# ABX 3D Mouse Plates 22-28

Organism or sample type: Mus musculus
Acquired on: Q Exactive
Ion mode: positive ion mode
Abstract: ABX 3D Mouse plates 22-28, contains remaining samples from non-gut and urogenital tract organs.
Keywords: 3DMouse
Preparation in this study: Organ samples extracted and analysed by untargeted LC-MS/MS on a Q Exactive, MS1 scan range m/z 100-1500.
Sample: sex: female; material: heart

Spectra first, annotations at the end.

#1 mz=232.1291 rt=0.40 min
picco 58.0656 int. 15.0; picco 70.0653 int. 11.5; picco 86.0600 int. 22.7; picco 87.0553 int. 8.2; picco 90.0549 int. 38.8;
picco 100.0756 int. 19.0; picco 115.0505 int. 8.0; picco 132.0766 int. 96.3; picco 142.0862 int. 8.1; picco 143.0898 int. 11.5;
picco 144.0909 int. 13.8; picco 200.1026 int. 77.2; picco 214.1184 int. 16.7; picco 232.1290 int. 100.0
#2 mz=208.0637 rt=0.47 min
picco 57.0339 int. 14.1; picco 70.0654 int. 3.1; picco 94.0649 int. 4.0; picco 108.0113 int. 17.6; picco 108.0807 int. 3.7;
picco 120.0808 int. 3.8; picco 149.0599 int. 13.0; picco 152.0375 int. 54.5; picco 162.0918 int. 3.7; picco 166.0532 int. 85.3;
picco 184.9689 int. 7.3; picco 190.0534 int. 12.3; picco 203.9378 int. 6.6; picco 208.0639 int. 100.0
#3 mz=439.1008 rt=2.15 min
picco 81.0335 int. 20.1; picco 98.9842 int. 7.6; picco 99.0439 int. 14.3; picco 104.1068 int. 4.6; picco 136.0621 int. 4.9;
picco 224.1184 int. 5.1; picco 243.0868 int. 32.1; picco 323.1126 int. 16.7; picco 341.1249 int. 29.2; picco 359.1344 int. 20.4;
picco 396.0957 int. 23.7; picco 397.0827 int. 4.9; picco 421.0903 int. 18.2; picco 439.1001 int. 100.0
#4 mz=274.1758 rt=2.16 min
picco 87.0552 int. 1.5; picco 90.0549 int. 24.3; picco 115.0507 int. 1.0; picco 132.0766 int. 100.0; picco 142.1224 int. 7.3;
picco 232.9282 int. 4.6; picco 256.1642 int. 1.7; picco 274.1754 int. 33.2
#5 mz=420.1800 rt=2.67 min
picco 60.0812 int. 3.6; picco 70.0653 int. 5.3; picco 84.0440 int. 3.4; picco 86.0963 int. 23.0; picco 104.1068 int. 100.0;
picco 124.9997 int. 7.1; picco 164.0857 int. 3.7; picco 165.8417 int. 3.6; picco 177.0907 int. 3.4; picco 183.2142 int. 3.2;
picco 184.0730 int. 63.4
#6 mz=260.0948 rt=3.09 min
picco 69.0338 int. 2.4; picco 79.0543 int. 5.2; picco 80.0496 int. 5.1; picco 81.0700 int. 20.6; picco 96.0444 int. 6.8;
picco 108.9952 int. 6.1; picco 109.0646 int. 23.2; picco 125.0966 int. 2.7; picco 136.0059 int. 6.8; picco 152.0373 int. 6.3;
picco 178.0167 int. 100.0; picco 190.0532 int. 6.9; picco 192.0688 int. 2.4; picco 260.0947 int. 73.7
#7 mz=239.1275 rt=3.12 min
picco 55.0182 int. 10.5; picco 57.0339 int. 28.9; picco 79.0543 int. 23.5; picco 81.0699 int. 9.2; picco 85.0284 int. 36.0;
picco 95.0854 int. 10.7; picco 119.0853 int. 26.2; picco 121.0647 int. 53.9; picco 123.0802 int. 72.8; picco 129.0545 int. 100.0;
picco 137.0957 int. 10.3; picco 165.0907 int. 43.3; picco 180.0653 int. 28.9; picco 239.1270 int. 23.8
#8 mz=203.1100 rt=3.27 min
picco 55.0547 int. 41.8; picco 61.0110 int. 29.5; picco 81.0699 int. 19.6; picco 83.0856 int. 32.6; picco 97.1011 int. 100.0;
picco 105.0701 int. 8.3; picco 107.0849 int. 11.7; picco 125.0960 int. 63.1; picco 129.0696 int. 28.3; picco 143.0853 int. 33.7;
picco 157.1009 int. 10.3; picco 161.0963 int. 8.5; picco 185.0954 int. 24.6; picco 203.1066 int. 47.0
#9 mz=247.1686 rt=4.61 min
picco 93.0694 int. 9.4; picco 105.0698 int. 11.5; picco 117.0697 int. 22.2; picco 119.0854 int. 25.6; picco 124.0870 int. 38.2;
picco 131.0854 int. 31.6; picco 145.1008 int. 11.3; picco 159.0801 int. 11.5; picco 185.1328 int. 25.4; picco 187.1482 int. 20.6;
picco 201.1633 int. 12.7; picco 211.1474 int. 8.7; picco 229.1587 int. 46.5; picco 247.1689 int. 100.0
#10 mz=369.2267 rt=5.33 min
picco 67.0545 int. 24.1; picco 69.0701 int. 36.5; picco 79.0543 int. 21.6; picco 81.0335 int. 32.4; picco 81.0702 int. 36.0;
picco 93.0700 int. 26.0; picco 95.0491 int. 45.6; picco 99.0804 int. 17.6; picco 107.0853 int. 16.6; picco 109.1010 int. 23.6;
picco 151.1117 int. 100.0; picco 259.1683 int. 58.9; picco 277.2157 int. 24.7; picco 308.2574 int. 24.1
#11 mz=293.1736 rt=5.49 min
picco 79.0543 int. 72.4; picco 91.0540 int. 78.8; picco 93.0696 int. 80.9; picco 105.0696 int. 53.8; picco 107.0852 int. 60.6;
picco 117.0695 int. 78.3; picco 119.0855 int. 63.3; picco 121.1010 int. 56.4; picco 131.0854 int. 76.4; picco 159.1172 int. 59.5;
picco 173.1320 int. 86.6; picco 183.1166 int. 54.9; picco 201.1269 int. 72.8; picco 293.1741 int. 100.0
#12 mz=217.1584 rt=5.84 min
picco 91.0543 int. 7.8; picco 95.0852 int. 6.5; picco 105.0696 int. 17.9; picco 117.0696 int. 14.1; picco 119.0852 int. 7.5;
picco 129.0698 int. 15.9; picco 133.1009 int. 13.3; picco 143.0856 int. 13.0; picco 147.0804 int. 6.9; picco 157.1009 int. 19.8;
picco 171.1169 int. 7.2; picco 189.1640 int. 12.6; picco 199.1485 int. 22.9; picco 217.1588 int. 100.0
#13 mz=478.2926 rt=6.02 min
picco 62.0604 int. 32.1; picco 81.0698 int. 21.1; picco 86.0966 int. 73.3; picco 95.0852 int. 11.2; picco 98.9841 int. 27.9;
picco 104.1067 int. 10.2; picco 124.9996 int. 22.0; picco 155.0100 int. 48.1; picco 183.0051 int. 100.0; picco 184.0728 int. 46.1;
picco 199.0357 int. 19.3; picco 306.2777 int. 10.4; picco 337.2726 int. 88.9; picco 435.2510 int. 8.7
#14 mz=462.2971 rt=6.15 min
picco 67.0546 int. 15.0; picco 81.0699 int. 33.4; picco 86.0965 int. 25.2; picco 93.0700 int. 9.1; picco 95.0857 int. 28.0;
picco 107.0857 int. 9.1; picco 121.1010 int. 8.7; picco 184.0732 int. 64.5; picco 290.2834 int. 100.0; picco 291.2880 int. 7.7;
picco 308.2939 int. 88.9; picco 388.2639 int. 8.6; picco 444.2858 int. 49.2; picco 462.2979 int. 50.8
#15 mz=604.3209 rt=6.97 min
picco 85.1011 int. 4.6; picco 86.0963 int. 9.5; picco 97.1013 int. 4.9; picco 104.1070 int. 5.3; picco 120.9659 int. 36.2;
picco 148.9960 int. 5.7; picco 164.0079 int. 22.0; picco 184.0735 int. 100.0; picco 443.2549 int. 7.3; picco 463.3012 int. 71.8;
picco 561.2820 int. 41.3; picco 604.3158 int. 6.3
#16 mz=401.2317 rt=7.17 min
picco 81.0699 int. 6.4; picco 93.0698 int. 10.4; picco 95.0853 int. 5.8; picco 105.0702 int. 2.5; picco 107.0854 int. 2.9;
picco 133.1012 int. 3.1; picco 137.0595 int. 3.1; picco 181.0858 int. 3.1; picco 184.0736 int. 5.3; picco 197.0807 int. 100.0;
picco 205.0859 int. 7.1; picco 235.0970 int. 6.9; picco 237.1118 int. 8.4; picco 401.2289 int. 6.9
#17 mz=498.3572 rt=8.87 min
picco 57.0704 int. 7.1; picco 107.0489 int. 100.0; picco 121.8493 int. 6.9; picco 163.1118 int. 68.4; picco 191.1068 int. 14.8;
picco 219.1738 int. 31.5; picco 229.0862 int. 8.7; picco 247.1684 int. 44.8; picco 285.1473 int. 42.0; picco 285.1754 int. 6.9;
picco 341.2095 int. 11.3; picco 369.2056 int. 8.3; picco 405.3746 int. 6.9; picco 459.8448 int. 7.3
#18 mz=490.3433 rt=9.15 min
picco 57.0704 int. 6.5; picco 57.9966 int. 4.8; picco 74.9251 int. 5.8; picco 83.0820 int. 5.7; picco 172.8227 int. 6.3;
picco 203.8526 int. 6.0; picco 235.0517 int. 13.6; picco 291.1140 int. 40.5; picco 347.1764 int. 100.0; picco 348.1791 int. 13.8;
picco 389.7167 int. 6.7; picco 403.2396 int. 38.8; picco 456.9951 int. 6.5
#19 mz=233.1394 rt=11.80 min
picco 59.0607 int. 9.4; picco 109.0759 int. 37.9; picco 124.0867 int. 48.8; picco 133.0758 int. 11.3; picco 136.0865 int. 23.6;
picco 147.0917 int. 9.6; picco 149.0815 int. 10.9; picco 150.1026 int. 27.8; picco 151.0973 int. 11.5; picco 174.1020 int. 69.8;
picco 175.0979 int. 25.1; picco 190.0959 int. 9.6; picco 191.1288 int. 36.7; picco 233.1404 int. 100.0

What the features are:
1 (232.1291): Ion C9H18N3O4+, likely [M+H]+ of C9H17N3O4; structure open. Likely class: Carboxylic acids and derivatives. Estimated probability 0.82.
Annotated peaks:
m/z 58.0656 C3H8N+
m/z 70.0653 C4H8N+
m/z 86.0600 C4H8NO+
m/z 87.0553 C3H7N2O+
m/z 90.0549 C3H8NO2+
m/z 100.0756 C5H10NO+
m/z 115.0505 C4H7N2O2+
m/z 132.0766 C4H10N3O2+
m/z 142.0862 C7H12NO2+ loss of C2H6N2O2
m/z 200.1026 C8H14N3O3+ loss of CH4O
m/z 214.1184 C9H16N3O3+ loss of H2O
m/z 232.1290 C9H18N3O4+ (precursor)
2 (208.0637): Tentative composition C7H14NO4S+. Another ion of the same compound would help confirm this. Estimated probability 0.74.
Annotated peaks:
m/z 57.0339 C3H5O+
m/z 94.0649 C6H8N+
m/z 108.0113 C2H6NO2S+
m/z 108.0807 C7H10N+ loss of H4O4S
m/z 152.0375 C4H10NO3S+ loss of C3H4O
m/z 166.0532 C5H12NO3S+ loss of C2H2O
m/z 190.0534 C7H12NO3S+ loss of H2O
m/z 208.0639 C7H14NO4S+ (precursor)
3 (439.1008): Ion formula C17H20N4O8P+; adduct and structure open.
Annotated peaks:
m/z 81.0335 C5H5O+
m/z 98.9842 H4O4P+
m/z 99.0439 C5H7O2+
m/z 104.1068 C5H14NO+
m/z 136.0621 C7H8N2O+•
m/z 224.1184 C14H14N3+
m/z 341.1249 C17H17N4O4+ loss of H3PO4
m/z 359.1344 C17H19N4O5+ loss of HPO3
m/z 396.0957 C16H19N3O7P+ loss of HNCO
m/z 421.0903 C17H18N4O7P+ loss of H2O
m/z 439.1001 C17H20N4O8P+ (precursor)
4 (274.1758): Ion C12H24N3O4+; neutral C12H23N3O4, RDBE 3; structure open.
Annotated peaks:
m/z 90.0549 C3H8NO2+
m/z 132.0766 C4H10N3O2+
m/z 142.1224 C8H16NO+
m/z 274.1754 C12H24N3O4+ (precursor)
5 (420.1800): Ion C25H26NO5+; neutral C25H25NO5, RDBE 14; structure open.
Annotated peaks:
m/z 70.0653 C4H8N+
m/z 86.0963 C5H12N+
m/z 104.1068 C5H14NO+
m/z 184.0730 C9H12O4+•
6 (260.0948): Formula only (level 4): ion C11H18NO4S+; adduct uncertain.
Annotated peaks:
m/z 79.0543 C6H7+
m/z 80.0496 C5H6N+
m/z 81.0700 C6H9+
m/z 96.0444 C5H6NO+
m/z 108.9952 C2H5O3S+
m/z 109.0646 C7H9O+
m/z 136.0059 C3H6NO3S+
m/z 152.0373 C4H10NO3S+
m/z 178.0167 C5H8NO4S+ loss of C6H10
m/z 190.0532 C7H12NO3S+ loss of C4H6O
m/z 260.0947 C11H18NO4S+ (precursor)
7 (239.1275): Ion formula C13H19O4+; adduct and structure open. Estimated probability 0.99.
Annotated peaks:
m/z 55.0182 C3H3O+
m/z 57.0339 C3H5O+
m/z 79.0543 C6H7+
m/z 81.0699 C6H9+
m/z 85.0284 C4H5O2+
m/z 95.0854 C7H11+
m/z 119.0853 C9H11+
m/z 121.0647 C8H9O+
m/z 123.0802 C8H11O+
m/z 129.0545 C6H9O3+
m/z 137.0957 C9H13O+
m/z 165.0907 C10H13O2+ loss of C3H6O2
m/z 239.1270 C13H19O4+ (precursor)
8 (203.1100): Ion formula C10H19O2S+; adduct and structure open.
Annotated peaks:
m/z 55.0547 C4H7+
m/z 61.0110 C2H5S+
m/z 81.0699 C6H9+
m/z 83.0856 C6H11+
m/z 97.1011 C7H13+
m/z 105.0701 C8H9+ loss of C2H10O2S
m/z 107.0849 C8H11+ loss of C2H8O2S
m/z 125.0960 C8H13O+ loss of C2H6OS
9 (247.1686): Ion formula C16H23O2+; adduct and structure open.
Annotated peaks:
m/z 93.0694 C7H9+
m/z 105.0698 C8H9+
m/z 117.0697 C9H9+
m/z 119.0854 C9H11+
m/z 131.0854 C10H11+
m/z 145.1008 C11H13+
m/z 159.0801 C11H11O+ loss of C5H12O
m/z 185.1328 C14H17+ loss of C2H6O2
m/z 187.1482 C14H19+ loss of C2H4O2
m/z 201.1633 C15H21+ loss of CH2O2
m/z 211.1474 C16H19+ loss of 2 H2O
m/z 229.1587 C16H21O+ loss of H2O
m/z 247.1689 C16H23O2+ (precursor)
10 (369.2267): Tentative composition C20H33O6+.
Annotated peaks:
m/z 67.0545 C5H7+
m/z 69.0701 C5H9+
m/z 79.0543 C6H7+
m/z 81.0335 C5H5O+
m/z 81.0702 C6H9+
m/z 93.0700 C7H9+
m/z 95.0491 C6H7O+
m/z 99.0804 C6H11O+
m/z 107.0853 C8H11+
m/z 109.1010 C8H13+
m/z 151.1117 C10H15O+
m/z 259.1683 C17H23O2+
m/z 277.2157 C18H29O2+ loss of C2H4O4
11 (293.1736): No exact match. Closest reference: 3-methylidene-4-[(E)-3-methyl-4-(4-methyl-5-oxooxolan-2-yl)but-2-enyl]oxolan-2-one, C=C1C(=O)OCC1CC=C(C)CC1CC(C)C(=O)O1 ([M+H]+ 265.1434), shifted by +28.0313 (+C2H4). Likely C17H24O4, observed as [M+H]+. The scaffold is a hypothesis.
Annotated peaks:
m/z 79.0543 C6H7+
m/z 91.0540 C7H7+
m/z 93.0696 C7H9+
m/z 105.0696 C8H9+
m/z 107.0852 C8H11+
m/z 117.0695 C9H9+
m/z 119.0855 C9H11+
m/z 121.1010 C9H13+
m/z 131.0854 C10H11+
m/z 159.1172 C12H15+
m/z 173.1320 C13H17+
m/z 183.1166 C14H15+
m/z 201.1269 C14H17O+ loss of C3H8O3
m/z 293.1741 C17H25O4+ (precursor)
12 (217.1584): Ion formula C15H21O+; adduct and structure open.
Annotated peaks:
m/z 91.0543 C7H7+
m/z 95.0852 C7H11+
m/z 105.0696 C8H9+
m/z 117.0696 C9H9+
m/z 119.0852 C9H11+ loss of C6H10O
m/z 129.0698 C10H9+ loss of C5H12O
m/z 133.1009 C10H13+ loss of C5H8O
m/z 143.0856 C11H11+ loss of C4H10O
m/z 147.0804 C10H11O+ loss of C5H10
m/z 157.1009 C12H13+ loss of C3H8O
m/z 171.1169 C13H15+ loss of C2H6O
m/z 189.1640 C14H21+ loss of CO
m/z 199.1485 C15H19+ loss of H2O
m/z 217.1588 C15H21O+ (precursor)
13 (478.2926): Ion formula C23H45NO7P+; adduct and structure open. Estimated probability 0.98.
Annotated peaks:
m/z 62.0604 C2H8NO+
m/z 81.0698 C6H9+
m/z 86.0966 C5H12N+
m/z 95.0852 C7H11+
m/z 98.9841 H4O4P+
m/z 104.1067 C5H14NO+
m/z 124.9996 C2H6O4P+
m/z 155.0100 C3H8O5P+
m/z 183.0051 C4H8O6P+
m/z 184.0728 C5H15NO4P+
m/z 199.0357 C5H12O6P+
m/z 306.2777 C20H36NO+
m/z 337.2726 C21H37O3+
m/z 435.2510 C21H40O7P+ loss of C2H5N
14 (462.2971): Ion formula C23H45NO6P+; adduct and structure open. Likely class: Glycerophospholipids.
Annotated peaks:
m/z 67.0546 C5H7+
m/z 81.0699 C6H9+
m/z 86.0965 C5H12N+
m/z 93.0700 C7H9+
m/z 95.0857 C7H11+
m/z 107.0857 C8H11+
m/z 121.1010 C9H13+
m/z 184.0732 C5H15NO4P+
m/z 290.2834 C20H36N+
m/z 308.2939 C20H38NO+
m/z 444.2858 C23H43NO5P+ loss of H2O
m/z 462.2979 C23H45NO6P+ (precursor)
15 (604.3209): Ion formula C27H52NNaO10P+; adduct and structure open. Likely class: Glycerophospholipids. Another ion of the same compound would help confirm this.
Annotated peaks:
m/z 85.1011 C6H13+
m/z 86.0963 C5H12N+
m/z 97.1013 C7H13+
m/z 104.1070 C5H14NO+
m/z 164.0079 C2H8NNaO4P+
m/z 443.2549 C23H40O6P+
m/z 463.3012 C25H44NaO6+
m/z 604.3158 C27H52NNaO10P+ (precursor)
16 (401.2317): Tentative composition C24H33O5+.
Annotated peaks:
m/z 81.0699 C6H9+
m/z 93.0698 C7H9+
m/z 95.0853 C7H11+
m/z 197.0807 C10H13O4+
m/z 205.0859 C12H13O3+
m/z 235.0970 C13H15O4+
m/z 237.1118 C13H17O4+
m/z 401.2289 C24H33O5+ (precursor)
17 (498.3572): Ion formula C31H48NO4+; adduct and structure open. Estimated probability 0.98.
Annotated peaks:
m/z 57.0704 C4H9+
m/z 107.0489 C7H7O+
m/z 163.1118 C11H15O+
m/z 191.1068 C12H15O2+
m/z 219.1738 C15H23O+
m/z 229.0862 C14H13O3+
m/z 247.1684 C16H23O2+
m/z 285.1473 C18H21O3+
m/z 341.2095 C22H29O3+
m/z 369.2056 C23H29O4+
18 (490.3433): Ion formula C29H49NO3P+; adduct and structure open. Another ion of the same compound would help confirm this. Estimated probability 0.90.
Annotated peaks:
m/z 57.0704 C4H9+
m/z 235.0517 C12H12O3P+
m/z 291.1140 C16H20O3P+
m/z 347.1764 C20H28O3P+
m/z 403.2396 C24H36O3P+ loss of C5H13N
19 (233.1394): Tentative composition C12H17N4O+. Estimated probability 0.78.
Annotated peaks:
m/z 59.0607 C2H7N2+
m/z 109.0759 C6H9N2+
m/z 124.0867 C6H10N3+
m/z 133.0758 C8H9N2+
m/z 136.0865 C7H10N3+ loss of C5H7NO
m/z 147.0917 C9H11N2+ loss of C3H6N2O
m/z 149.0815 C7H9N4+ loss of C5H8O
m/z 150.1026 C8H12N3+ loss of C4H5NO
m/z 151.0973 C7H11N4+ loss of C5H6O
m/z 174.1020 C10H12N3+ loss of C2H5NO
m/z 175.0979 C9H11N4+ loss of C3H6O
m/z 191.1288 C10H15N4+ loss of C2H2O
m/z 233.1404 C12H17N4O+ (precursor)
